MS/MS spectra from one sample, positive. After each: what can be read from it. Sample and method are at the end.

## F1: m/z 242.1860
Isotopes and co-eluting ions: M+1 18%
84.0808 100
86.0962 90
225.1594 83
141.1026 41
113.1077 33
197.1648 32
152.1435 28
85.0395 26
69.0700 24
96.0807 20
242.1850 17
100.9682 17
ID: Ion C12H24N3O2+, likely [M+H]+ of C12H23N3O2; structure open. RT 17.0 min. Collision energy 50.
Ranked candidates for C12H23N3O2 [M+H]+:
- 0.34 3-(4-aminobutyl)-6-(2-methylpropyl)piperazine-2,5-dione, CC(C)CC1NC(=O)C(CCCCN)NC1=O
- 0.12 3-(4-aminobutyl)-6-[(2S)-butan-2-yl]piperazine-2,5-dione, CCC(C)C1NC(=O)C(CCCCN)NC1=O (in silico)
- 0.54 not listed
Fragment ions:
- m/z 242.1850 precursor
- m/z 225.1594 C12H21N2O2+ (loss of NH3)
- m/z 197.1648 C11H21N2O+ (loss of CH3NO)
- m/z 152.1435 C10H18N+ (loss of C2H6N2O2)
- m/z 141.1026 C7H13N2O+
- m/z 113.1077 C6H13N2+
- m/z 96.0807 C6H10N+
- m/z 86.0962 C5H12N+
- m/z 85.0395 C3H5N2O+
- m/z 84.0808 C5H10N+
- m/z 69.0700 C5H9+

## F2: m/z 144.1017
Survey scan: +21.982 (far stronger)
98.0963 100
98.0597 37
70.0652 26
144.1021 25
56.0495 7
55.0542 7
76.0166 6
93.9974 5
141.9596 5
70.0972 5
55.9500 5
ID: Ion formula C7H14NO2+; adduct and structure open. RT 17.0 min. Collision energy 50.
Fragment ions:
- m/z 144.1021 precursor
- m/z 98.0963 C6H12N+ (loss of CH2O2)
- m/z 98.0597 C5H8NO+ (loss of C2H6O)
- m/z 70.0652 C4H8N+ (loss of C3H6O2)
- m/z 56.0495 C3H6N+ (loss of C4H8O2)
- m/z 55.0542 C4H7+ (loss of C3H7NO2)

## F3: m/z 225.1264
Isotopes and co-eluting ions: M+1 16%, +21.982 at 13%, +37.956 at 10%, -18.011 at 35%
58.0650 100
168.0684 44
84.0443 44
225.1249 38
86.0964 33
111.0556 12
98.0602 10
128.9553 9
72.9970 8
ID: Ion formula C8H21N2O3S+; adduct and structure open. Likely class: Organic sulfonic acids and derivatives. RT 17.0 min. Collision energy 50.
Ranked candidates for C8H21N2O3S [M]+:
- 0.30 3-aminopropyl-dimethyl-(3-sulfopropyl)azanium, C[N+](C)(CCCN)CCCS(=O)(=O)O
- 0.70 not listed
Fragment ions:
- m/z 225.1249 precursor
- m/z 168.0684 C5H14NO3S+ (loss of C3H7N)
- m/z 111.0556 C5H7N2O+
- m/z 98.0602 C5H8NO+
- m/z 86.0964 C5H12N+
- m/z 84.0443 C4H6NO+
- m/z 58.0650 C3H8N+

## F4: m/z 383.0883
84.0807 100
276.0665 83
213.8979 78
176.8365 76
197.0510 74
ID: No annotation. RT 17.0 min. Collision energy 50.

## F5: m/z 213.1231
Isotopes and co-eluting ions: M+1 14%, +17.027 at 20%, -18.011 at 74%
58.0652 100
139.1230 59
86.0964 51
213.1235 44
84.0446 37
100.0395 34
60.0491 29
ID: Ion formula C10H17N2O3+; adduct and structure open. RT 17.0 min. Collision energy 50.
Fragment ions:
- m/z 213.1235 precursor
- m/z 139.1230 C8H15N2+ (loss of C2H2O3)
- m/z 100.0395 C4H6NO2+
- m/z 86.0964 C5H12N+
- m/z 84.0446 C4H6NO+
- m/z 58.0652 C3H8N+

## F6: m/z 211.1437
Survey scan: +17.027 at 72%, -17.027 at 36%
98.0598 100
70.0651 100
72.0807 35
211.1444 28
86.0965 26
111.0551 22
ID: Ion formula C11H19N2O2+; adduct and structure open. Likely class: Carboxylic acids and derivatives. RT 17.0 min. Collision energy 50.
Fragment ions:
- m/z 211.1444 precursor
- m/z 111.0551 C5H7N2O+
- m/z 98.0598 C5H8NO+
- m/z 86.0965 C5H12N+
- m/z 72.0807 C4H10N+
- m/z 70.0651 C4H8N+

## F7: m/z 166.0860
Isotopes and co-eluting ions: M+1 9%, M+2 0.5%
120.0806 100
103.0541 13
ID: C9H11NO2, seen as [M+H]+. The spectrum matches Phenylalanine, c1ccc(CC(N)C(=O)O)cc1 (MSI level 2). No standard was run, so an isomer is possible. Class: Organic acids and derivatives / Carboxylic acids and derivatives. RT 17.0 min. Collision energy 50.
Fragment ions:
- m/z 120.0806 C8H10N+ (loss of CH2O2)
- m/z 103.0541 C8H7+ (loss of CH5NO2)

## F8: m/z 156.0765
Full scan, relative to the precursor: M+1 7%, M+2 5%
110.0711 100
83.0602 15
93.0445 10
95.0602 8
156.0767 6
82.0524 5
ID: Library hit: histidine; C6H9N3O2; [M+H]+; NC(Cc1cnc[nH]1)C(=O)O. (Organic acids and derivatives > Carboxylic acids and derivatives). RT 17.0 min. Collision energy 50.
Fragment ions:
- m/z 156.0767 precursor
- m/z 110.0711 C5H8N3+ histidine immonium
- m/z 95.0602 C5H7N2+ (loss of CH3NO2)
- m/z 93.0445 C5H5N2+ (loss of CH5NO2)
- m/z 83.0602 C4H7N2+ (loss of C2H3NO2)

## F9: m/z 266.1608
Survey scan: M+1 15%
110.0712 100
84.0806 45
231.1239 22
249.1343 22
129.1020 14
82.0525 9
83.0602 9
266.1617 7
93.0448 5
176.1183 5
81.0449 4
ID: Ion formula C12H20N5O2+; adduct and structure open. Likely class: Carboxylic acids and derivatives. RT 17.0 min. Collision energy 50.
Fragment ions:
- m/z 266.1617 precursor
- m/z 249.1343 C12H17N4O2+ (loss of NH3)
- m/z 231.1239 C12H15N4O+ (loss of H2O + NH3)
- m/z 176.1183 C10H14N3+ (loss of C2H6N2O2)
- m/z 129.1020 C6H13N2O+
- m/z 110.0712 C5H8N3+
- m/z 93.0448 C5H5N2+
- m/z 84.0806 C5H10N+
- m/z 83.0602 C4H7N2+
- m/z 81.0449 C4H5N2+

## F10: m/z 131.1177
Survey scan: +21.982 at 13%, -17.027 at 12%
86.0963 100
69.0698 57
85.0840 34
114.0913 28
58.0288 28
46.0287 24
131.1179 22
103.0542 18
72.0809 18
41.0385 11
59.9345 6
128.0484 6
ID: Ion C6H15N2O+, likely [M+H]+ of C6H14N2O; structure open. Likely class: Carboxylic acids and derivatives. RT 17.0 min. Collision energy 50.
Ranked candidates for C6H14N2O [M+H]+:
- 0.45 N-(5-aminopentyl)formamide, NCCCCCNC=O
- 0.55 not listed
Fragment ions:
- m/z 131.1179 precursor
- m/z 114.0913 C6H12NO+ (loss of NH3)
- m/z 86.0963 C5H12N+ (loss of CH3NO)
- m/z 72.0809 C4H10N+ (loss of C2H5NO)
- m/z 69.0698 C5H9+ (loss of CH6N2O)
- m/z 58.0288 C2H4NO+ (loss of C4H11N)
- m/z 46.0287 CH4NO+ (loss of C5H11N)
- m/z 41.0385 C3H5+ (loss of C3H10N2O)

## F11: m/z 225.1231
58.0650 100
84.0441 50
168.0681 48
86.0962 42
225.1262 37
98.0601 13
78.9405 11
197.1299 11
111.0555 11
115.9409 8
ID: Ion formula C11H17N2O3+; adduct and structure open. RT 17.0 min. Collision energy 50.
Fragment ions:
- m/z 111.0555 C5H7N2O+
- m/z 98.0601 C5H8NO+
- m/z 86.0962 C5H12N+
- m/z 84.0441 C4H6NO+
- m/z 58.0650 C3H8N+

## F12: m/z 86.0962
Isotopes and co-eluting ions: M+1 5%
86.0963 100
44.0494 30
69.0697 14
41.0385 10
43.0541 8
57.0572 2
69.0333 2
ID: Ion formula C5H12N+; adduct and structure open. May be an in-source fragment. RT 17.0 min. Collision energy 50.
Fragment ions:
- m/z 86.0963 precursor
- m/z 69.0697 C5H9+ (loss of NH3)
- m/z 44.0494 C2H6N+ (loss of C3H6)
- m/z 43.0541 C3H7+ (loss of C2H5N)
- m/z 41.0385 C3H5+ (loss of C2H7N)

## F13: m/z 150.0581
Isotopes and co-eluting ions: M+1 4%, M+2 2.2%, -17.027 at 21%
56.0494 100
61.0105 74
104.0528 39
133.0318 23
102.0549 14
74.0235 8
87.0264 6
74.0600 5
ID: [M+H]+ of Methionine (C5H11NO2S); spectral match. CSCCC(N)C(=O)O. Compound class: Carboxylic acids and derivatives. RT 17.0 min. Collision energy 50.
Fragment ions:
- m/z 133.0318 C5H9O2S+ (loss of NH3)
- m/z 104.0528 C4H10NS+ (loss of CH2O2)
- m/z 102.0549 C4H8NO2+ (loss of CH4S)
- m/z 87.0264 C4H7S+ (loss of CH5NO2)
- m/z 74.0600 C3H8NO+ (loss of C2H4OS)
- m/z 74.0235 C2H4NO2+ (loss of C3H8S)
- m/z 61.0105 C2H5S+ (loss of C3H7NO2)
- m/z 56.0494 C3H6N+ (loss of C2H6O2S)

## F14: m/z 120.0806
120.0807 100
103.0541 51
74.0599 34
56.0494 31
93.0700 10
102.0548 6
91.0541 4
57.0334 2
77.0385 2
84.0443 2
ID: Ion formula C8H10N+; adduct and structure open. May be an in-source fragment. RT 17.0 min. Collision energy 50.
Fragment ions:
- m/z 120.0807 precursor
- m/z 103.0541 C8H7+ (loss of NH3)
- m/z 93.0700 C7H9+ (loss of HCN)
- m/z 91.0541 C7H7+ (loss of CH3N)
- m/z 77.0385 C6H5+ (loss of C2H5N)
- m/z 56.0494 C3H6N+ (loss of C5H4)

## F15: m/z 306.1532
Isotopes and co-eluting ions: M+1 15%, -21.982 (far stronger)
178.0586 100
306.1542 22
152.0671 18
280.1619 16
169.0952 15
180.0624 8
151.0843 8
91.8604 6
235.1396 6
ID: Ion C12H21N5NaO3+, likely [M+Na]+ of C12H21N5O3; structure open. Likely class: Carboxylic acids and derivatives. RT 17.0 min. Collision energy 50.
Ranked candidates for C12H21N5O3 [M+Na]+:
- 0.28 lysylhistidine, NCCCCC(N)C(=O)NC(Cc1cnc[nH]1)C(=O)O
- 0.06 Histidinyl-Lysine, NCCCCC(NC(=O)C(N)Cc1c[nH]cn1)C(=O)O
- 0.66 not listed
Fragment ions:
- m/z 306.1542 precursor
- m/z 178.0586 C6H9N3NaO2+
- m/z 169.0952 C6H14N2NaO2+
- m/z 152.0671 C6H11NNaO2+
- m/z 151.0843 C6H12N2NaO+

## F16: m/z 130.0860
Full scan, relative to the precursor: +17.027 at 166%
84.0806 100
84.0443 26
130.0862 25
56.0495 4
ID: Ion formula C6H12NO2+; adduct and structure open. Likely class: Carboxylic acids and derivatives. RT 17.0 min. Collision energy 50.
Fragment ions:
- m/z 130.0862 precursor
- m/z 84.0806 C5H10N+ (loss of CH2O2)
- m/z 84.0443 C4H6NO+ (loss of C2H6O)
- m/z 56.0495 C3H6N+ (loss of C3H6O2)

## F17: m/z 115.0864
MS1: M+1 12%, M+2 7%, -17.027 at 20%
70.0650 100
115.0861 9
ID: Ion formula C5H11N2O+; adduct and structure open. Likely class: Carboxylic acids and derivatives. RT 17.0 min. Collision energy 50.
Ranked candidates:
- 0.27 3-aminopiperidin-2-one, NC1CCCNC1=O as [M+H]+
- 0.27 Ornithine, NCCCC(N)C(=O)O as [M+H-H2O]+
- 0.07 prolinamide, NC(=O)C1CCCN1 as [M+H]+
- 0.39 not listed
Fragment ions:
- m/z 115.0861 precursor
- m/z 70.0650 C4H8N+ (loss of CH3NO)

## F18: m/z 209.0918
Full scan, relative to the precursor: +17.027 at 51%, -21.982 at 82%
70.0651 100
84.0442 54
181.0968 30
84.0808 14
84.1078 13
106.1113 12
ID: Ion formula C10H13N2O3+; adduct and structure open. Likely class: Carboxylic acids and derivatives. RT 17.1 min. Collision energy 50.
Ranked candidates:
- 0.21 1,7-diazatricyclo[7.3.0.03,7]dodecane-2,6,8-trione, O=C1C2CCC(=O)N2C(=O)C2CCCN12 as [M+H]+
- 0.10 Cyclo(Pro-Glu), O=C(O)CCC1NC(=O)C2CCCN2C1=O as [M+H-H2O]+
- 0.06 PyroGlu-Pro, O=C1CCC(C(=O)N2CCCC2C(=O)O)N1 as [M+H-H2O]+
- 0.63 not listed
Fragment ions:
- m/z 181.0968 C9H13N2O2+ (loss of CO)
- m/z 84.0808 C5H10N+
- m/z 84.0442 C4H6NO+
- m/z 70.0651 C4H8N+

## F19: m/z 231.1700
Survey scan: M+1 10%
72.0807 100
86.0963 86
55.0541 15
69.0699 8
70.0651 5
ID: ValylIsoleucine, C11H22N2O3, [M+H]+, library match (level 2). SMILES CCC(C)C(NC(=O)C(N)C(C)C)C(=O)O Ambiguous: Leucylvaline (CC(C)CC(N)C(=O)NC(C(=O)O)C(C)C) fits too. Belongs to Organic acids and derivatives > Carboxylic acids and derivatives. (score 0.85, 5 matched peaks). RT 17.1 min. Collision energy 50.
Fragment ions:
- m/z 86.0963 C5H12N+
- m/z 72.0807 C4H10N+
- m/z 70.0651 C4H8N+
- m/z 55.0541 C4H7+

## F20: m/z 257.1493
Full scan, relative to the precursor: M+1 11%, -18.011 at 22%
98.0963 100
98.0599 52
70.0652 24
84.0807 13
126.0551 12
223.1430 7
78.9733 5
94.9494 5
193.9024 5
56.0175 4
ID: Ion formula C12H21N2O4+; adduct and structure open. Likely class: Carboxylic acids and derivatives. RT 17.1 min. Collision energy 50.
Fragment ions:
- m/z 126.0551 C6H8NO2+
- m/z 98.0963 C6H12N+
- m/z 98.0599 C5H8NO+
- m/z 84.0807 C5H10N+
- m/z 70.0652 C4H8N+

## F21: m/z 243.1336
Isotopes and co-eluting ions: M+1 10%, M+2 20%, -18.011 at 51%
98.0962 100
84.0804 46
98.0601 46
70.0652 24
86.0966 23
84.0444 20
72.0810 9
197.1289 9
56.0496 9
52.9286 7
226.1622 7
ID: Ion formula C11H19N2O4+; adduct and structure open. RT 17.1 min. Collision energy 50.
Fragment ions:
- m/z 197.1289 C10H17N2O2+ (loss of CH2O2)
- m/z 98.0962 C6H12N+
- m/z 98.0601 C5H8NO+
- m/z 86.0966 C5H12N+
- m/z 84.0804 C5H10N+
- m/z 84.0444 C4H6NO+
- m/z 72.0810 C4H10N+
- m/z 70.0652 C4H8N+
- m/z 56.0496 C3H6N+

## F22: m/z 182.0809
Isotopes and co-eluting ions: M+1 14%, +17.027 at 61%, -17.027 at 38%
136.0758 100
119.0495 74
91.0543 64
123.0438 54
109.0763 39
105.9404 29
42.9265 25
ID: C9H11NO3, seen as [M+H]+; assigned to Tyrosine, NC(Cc1ccc(O)cc1)C(=O)O. Likely class: Carboxylic acids and derivatives. RT 17.1 min. Collision energy 50.
Ranked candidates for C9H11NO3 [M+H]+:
- 0.91 Tyrosine, NC(Cc1ccc(O)cc1)C(=O)O
- 0.09 not listed
Fragment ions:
- m/z 136.0758 C8H10NO+ tyrosine immonium
- m/z 123.0438 C7H7O2+ (loss of C2H5NO)
- m/z 119.0495 C8H7O+ (loss of CH5NO2)
- m/z 91.0543 C7H7+ benzyl/tropylium

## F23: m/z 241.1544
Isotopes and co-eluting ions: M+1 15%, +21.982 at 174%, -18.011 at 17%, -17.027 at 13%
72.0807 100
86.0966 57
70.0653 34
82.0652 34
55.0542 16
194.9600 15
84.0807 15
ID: Ion formula C12H21N2O3+; adduct and structure open. Likely class: Carboxylic acids and derivatives. RT 17.1 min. Collision energy 50.
Fragment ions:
- m/z 86.0966 C5H12N+
- m/z 84.0807 C5H10N+
- m/z 82.0652 C5H8N+
- m/z 72.0807 C4H10N+
- m/z 70.0653 C4H8N+
- m/z 55.0542 C4H7+

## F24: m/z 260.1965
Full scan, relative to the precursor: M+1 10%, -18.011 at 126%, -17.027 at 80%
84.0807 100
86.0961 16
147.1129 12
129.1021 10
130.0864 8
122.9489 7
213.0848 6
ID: H-Lys-Leu-OH, C12H25N3O3, [M+H]+, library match (level 2). SMILES CC(C)CC(NC(=O)C(N)CCCCN)C(=O)O Ambiguous: Lysyl-Isoleucine (CCC(C)C(NC(=O)C(N)CCCCN)C(=O)O) fits too. Class: Organic acids and derivatives / Carboxylic acids and derivatives. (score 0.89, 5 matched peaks). RT 17.1 min. Collision energy 50.
Fragment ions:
- m/z 147.1129 C6H15N2O2+
- m/z 130.0864 C6H12NO2+
- m/z 129.1021 C6H13N2O+
- m/z 86.0961 C5H12N+
- m/z 84.0807 C5H10N+

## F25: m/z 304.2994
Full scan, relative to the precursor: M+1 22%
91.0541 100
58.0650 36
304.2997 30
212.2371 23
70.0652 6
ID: Ion formula C21H38N+; adduct and structure open. Likely class: Benzene and substituted derivatives. RT 17.1 min. Collision energy 50.
Fragment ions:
- m/z 304.2997 precursor
- m/z 212.2371 C14H30N+ (loss of C7H8)
- m/z 91.0541 C7H7+
- m/z 70.0652 C4H8N+
- m/z 58.0650 C3H8N+

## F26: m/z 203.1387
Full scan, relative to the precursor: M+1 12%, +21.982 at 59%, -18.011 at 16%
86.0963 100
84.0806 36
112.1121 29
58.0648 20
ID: Ion formula C9H19N2O3+; adduct and structure open. Likely class: Carboxylic acids and derivatives. RT 17.1 min. Collision energy 50.
Fragment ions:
- m/z 112.1121 C7H14N+ (loss of C2H5NO3)
- m/z 86.0963 C5H12N+
- m/z 84.0806 C5H10N+
- m/z 58.0648 C3H8N+

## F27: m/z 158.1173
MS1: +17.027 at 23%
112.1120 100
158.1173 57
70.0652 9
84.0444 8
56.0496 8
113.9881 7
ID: Ion C8H16NO2+, likely [M+H]+ of C8H15NO2; structure open. Likely class: Carboxylic acids and derivatives. RT 17.1 min. Collision energy 50.
Fragment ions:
- m/z 158.1173 precursor
- m/z 112.1120 C7H14N+ (loss of CH2O2)
- m/z 84.0444 C4H6NO+ (loss of C4H10O)
- m/z 70.0652 C4H8N+ (loss of C4H8O2)
- m/z 56.0496 C3H6N+

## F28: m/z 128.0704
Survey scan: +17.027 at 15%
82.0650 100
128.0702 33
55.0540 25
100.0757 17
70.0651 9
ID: Ion formula C6H10NO2+; adduct and structure open. RT 17.1 min. Collision energy 50.
Ranked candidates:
- 0.31 O=C(O)C1=NCCCC1 as [M+H]+
- 0.07 Isoguvacine, O=C(O)C1=CCNCC1 as [M+H]+
- 0.04 O=C(O)C1CCC(O)CN1 as [M+H-H2O]+
- 0.04 4-Methylene-proline, C=C1CNC(C(=O)O)C1 as [M+H]+
- 0.54 not listed
Fragment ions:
- m/z 128.0702 precursor
- m/z 100.0757 C5H10NO+ (loss of CO)
- m/z 82.0650 C5H8N+ (loss of CH2O2)
- m/z 70.0651 C4H8N+ (loss of C2H2O2)
- m/z 55.0540 C4H7+ (loss of C2H3NO2)

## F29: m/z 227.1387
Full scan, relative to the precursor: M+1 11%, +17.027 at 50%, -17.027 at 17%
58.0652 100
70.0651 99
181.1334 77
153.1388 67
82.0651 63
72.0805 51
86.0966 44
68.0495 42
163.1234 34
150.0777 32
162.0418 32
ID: Ion C11H19N2O3+, likely [M+H]+ of C11H18N2O3; structure open. Likely class: Carboxylic acids and derivatives. RT 17.1 min. Collision energy 50.
Ranked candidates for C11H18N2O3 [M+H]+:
- 0.12 cyclo(L-Leu-L-4-Hyp), CC(C)CC1NC(=O)C2CC(O)CN2C1=O
- 0.10 CC(C)CC1NC(=O)C2C(O)CCN2C1=O
- 0.07 CCC(C)C1NC(=O)C2C(O)CCN2C1=O
- 0.04 CCC(C)C1NC(=O)C2CCC(O)N2C1=O
- 0.04 Staphyloamide A, CCC(C)C1NC(=O)C2(O)CCCN2C1=O
- 0.63 not listed
Fragment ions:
- m/z 181.1334 C10H17N2O+ (loss of CH2O2)
- m/z 163.1234 C10H15N2+ (loss of CH2O2 + H2O)
- m/z 153.1388 C9H17N2+ (loss of C2H2O3)
- m/z 150.0777 C8H10N2O+•
- m/z 86.0966 C5H12N+
- m/z 82.0651 C5H8N+
- m/z 72.0805 C4H10N+
- m/z 70.0651 C4H8N+
- m/z 68.0495 C4H6N+
- m/z 58.0652 C3H8N+

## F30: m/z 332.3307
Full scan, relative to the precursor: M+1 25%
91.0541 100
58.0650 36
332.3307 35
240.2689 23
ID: Benzyl-dimethyl-tetradecylammonium, CCCCCCCCCCCCCC[N+](C)(C)Cc1ccccc1 or a close isomer (C23H42N, [M]+). Likely class: Benzene and substituted derivatives. RT 17.1 min. Collision energy 50.
Ranked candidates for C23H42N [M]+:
- 0.96 Benzyl-dimethyl-tetradecylammonium, CCCCCCCCCCCCCC[N+](C)(C)Cc1ccccc1
- 0.04 not listed
Fragment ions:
- m/z 332.3307 precursor
- m/z 240.2689 C16H34N+ (loss of C7H8)
- m/z 91.0541 C7H7+
- m/z 58.0650 C3H8N+

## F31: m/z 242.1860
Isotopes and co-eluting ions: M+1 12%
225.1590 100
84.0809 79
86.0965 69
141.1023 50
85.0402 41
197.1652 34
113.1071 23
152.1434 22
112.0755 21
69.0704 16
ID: Ion C12H24N3O2+, likely [M+H]+ of C12H23N3O2; structure open. RT 17.1 min. Collision energy 50.
Ranked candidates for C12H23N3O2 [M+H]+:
- 0.34 3-(4-aminobutyl)-6-(2-methylpropyl)piperazine-2,5-dione, CC(C)CC1NC(=O)C(CCCCN)NC1=O
- 0.12 3-(4-aminobutyl)-6-[(2S)-butan-2-yl]piperazine-2,5-dione, CCC(C)C1NC(=O)C(CCCCN)NC1=O (in silico)
- 0.54 not listed
Fragment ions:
- m/z 225.1590 C12H21N2O2+ (loss of NH3)
- m/z 197.1652 C11H21N2O+ (loss of CH3NO)
- m/z 152.1434 C10H18N+ (loss of C2H6N2O2)
- m/z 141.1023 C7H13N2O+
- m/z 113.1071 C6H13N2+
- m/z 112.0755 C6H10NO+
- m/z 86.0965 C5H12N+
- m/z 85.0402 C3H5N2O+
- m/z 84.0809 C5H10N+
- m/z 69.0704 C5H9+

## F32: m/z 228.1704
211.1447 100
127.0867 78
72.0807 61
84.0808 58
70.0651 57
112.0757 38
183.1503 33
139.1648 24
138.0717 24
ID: Ion formula C11H22N3O2+; adduct and structure open. RT 17.1 min. Collision energy 50.
Fragment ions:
- m/z 211.1447 C11H19N2O2+ (loss of NH3)
- m/z 127.0867 C6H11N2O+
- m/z 112.0757 C6H10NO+
- m/z 84.0808 C5H10N+
- m/z 72.0807 C4H10N+
- m/z 70.0651 C4H8N+

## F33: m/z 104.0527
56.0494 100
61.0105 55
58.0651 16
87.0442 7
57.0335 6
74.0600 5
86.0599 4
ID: Ion formula C4H10NS+; adduct and structure open. May be an in-source fragment. RT 17.1 min. Collision energy 50.
Fragment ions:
- m/z 61.0105 C2H5S+ (loss of C2H5N)
- m/z 58.0651 C3H8N+ (loss of CH2S)
- m/z 56.0494 C3H6N+ (loss of CH4S)

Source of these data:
Mass spectrometer: Thermo Orbitrap Exploris 240
Run type: pooled QC
Sample metadata: material: Bacterial cells
Study: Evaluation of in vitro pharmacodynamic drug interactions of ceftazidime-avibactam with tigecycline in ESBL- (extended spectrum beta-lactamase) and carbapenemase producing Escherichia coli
